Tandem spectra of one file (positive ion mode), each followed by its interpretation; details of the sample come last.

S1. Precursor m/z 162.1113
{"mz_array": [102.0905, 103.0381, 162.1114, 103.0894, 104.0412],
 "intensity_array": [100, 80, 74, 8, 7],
 "annotation": ["C5H12NO+ (loss of C2H4O2)", "C4H7O3+ (loss of C3H9N)", "C7H16NO3+ precursor", "", ""]}
What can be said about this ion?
Ion formula C7H16NO3+; adduct and structure open. Likely class: Organonitrogen compounds. Estimated probability 1.00. Eluted at 0.3 min.

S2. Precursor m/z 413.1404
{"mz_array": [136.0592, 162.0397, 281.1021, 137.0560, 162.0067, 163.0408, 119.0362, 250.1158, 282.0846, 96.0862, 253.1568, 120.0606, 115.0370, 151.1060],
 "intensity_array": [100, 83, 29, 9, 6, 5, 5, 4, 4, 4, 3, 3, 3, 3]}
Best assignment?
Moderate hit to N6-Threonylcarbamoyladenosine, CC(O)C(NC(=O)Nc1ncnc2c1ncn2C1OC(CO)C(O)C1O)C(=O)O; C15H20N6O8 as [M+H]+. The formula is firmer than the structure. (Nucleosides, nucleotides, and analogues / Purine nucleosides). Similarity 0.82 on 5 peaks. Eluted at 2.3 min.

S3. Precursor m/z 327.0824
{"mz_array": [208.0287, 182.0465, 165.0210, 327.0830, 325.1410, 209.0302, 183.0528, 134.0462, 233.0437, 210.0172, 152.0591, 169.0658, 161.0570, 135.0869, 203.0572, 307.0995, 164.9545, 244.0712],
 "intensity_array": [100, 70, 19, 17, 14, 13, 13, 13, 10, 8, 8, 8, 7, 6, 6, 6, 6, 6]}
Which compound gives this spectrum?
Not annotated. Eluted at 2.7 min.

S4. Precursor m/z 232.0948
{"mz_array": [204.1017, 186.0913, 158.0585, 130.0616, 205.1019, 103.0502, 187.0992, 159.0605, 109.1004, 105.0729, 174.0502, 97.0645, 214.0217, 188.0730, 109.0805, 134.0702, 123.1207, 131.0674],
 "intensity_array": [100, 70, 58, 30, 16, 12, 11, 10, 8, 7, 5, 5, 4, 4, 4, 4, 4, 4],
 "annotation": ["C12H14NO2+ (loss of CO)", "C12H12NO+ (loss of CH2O2)", "C10H8NO+ (loss of C3H6O2)", "", "", "", "C12H13NO+•", "", "", "", "", "C6H9O+", "", "", "", "", "", ""]}
Which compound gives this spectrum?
Ion C13H14NO3+, likely [M+H]+ of C13H13NO3; structure open. Estimated probability 0.94. Eluted at 3.3 min.

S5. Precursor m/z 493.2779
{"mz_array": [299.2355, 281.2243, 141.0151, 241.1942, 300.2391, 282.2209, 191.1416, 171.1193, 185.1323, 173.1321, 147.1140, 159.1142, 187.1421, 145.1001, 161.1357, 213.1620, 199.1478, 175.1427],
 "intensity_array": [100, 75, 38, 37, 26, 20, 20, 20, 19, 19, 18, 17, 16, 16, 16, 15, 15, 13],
 "annotation": ["C21H31O+", "C21H29+", "", "C18H25+", "", "", "C13H19O+", "", "C14H17+", "C13H17+", "", "", "", "C11H13+", "", "C16H21+", "C15H19+", ""]}
What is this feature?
Ion formula C27H41O8+; adduct and structure open. Estimated probability 0.97. Eluted at 3.9 min.

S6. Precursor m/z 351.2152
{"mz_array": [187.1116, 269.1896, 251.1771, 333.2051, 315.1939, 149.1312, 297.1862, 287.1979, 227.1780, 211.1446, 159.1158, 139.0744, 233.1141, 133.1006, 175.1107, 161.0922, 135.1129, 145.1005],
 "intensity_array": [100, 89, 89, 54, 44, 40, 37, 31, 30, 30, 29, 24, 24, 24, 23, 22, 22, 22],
 "annotation": ["C13H15O+", "C19H25O+ (loss of CH6O4)", "C19H23+", "C20H29O4+ (loss of H2O)", "C20H27O3+ (loss of 2 H2O)", "C11H17+", "C20H25O2+ (loss of 3 H2O)", "C19H27O2+ (loss of CH2O2 + H2O)", "C17H23+", "", "C12H15+", "C8H11O2+", "", "C10H13+", "C12H15O+", "", "", "C11H13+"]}
What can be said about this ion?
Ion formula C20H31O5+; adduct and structure open. Estimated probability 1.00. Eluted at 4.3 min.

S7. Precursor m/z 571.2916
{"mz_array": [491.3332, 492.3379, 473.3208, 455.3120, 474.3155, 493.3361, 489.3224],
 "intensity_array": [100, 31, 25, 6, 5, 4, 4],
 "annotation": ["C27H48NaO6+ (loss of SO3)", "", "C27H46NaO5+ (loss of H2O4S)", "", "", "", ""]}
Annotation?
Ion C27H48NaO9S+, likely [M+Na]+ of C27H48O9S; structure open. Likely class: Steroids and steroid derivatives. Estimated probability 0.98. Eluted at 4.4 min.
Structure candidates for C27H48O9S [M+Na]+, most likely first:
- 5beta-scymnol sulfate, CC(CCC(O)C(CO)COS(=O)(=O)O)C1CCC2C3C(O)CC4CC(O)CCC4(C)C3CC(O)C12C, p=0.30
- other, p=0.70

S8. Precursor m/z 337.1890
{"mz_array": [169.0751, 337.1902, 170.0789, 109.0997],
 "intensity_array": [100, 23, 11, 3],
 "annotation": ["C11H9N2+", "C21H25N2O2+ precursor", "", ""]}
Identity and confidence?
Ion formula C21H25N2O2+; adduct and structure open. Estimated probability 0.96. Eluted at 4.5 min.

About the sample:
Source given for the study: animalia
MS platform: maXis
Preparation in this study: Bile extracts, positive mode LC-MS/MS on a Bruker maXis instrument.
Sample metadata: method: positive mode LC-MS/MS, maXis; material: intestine
Project: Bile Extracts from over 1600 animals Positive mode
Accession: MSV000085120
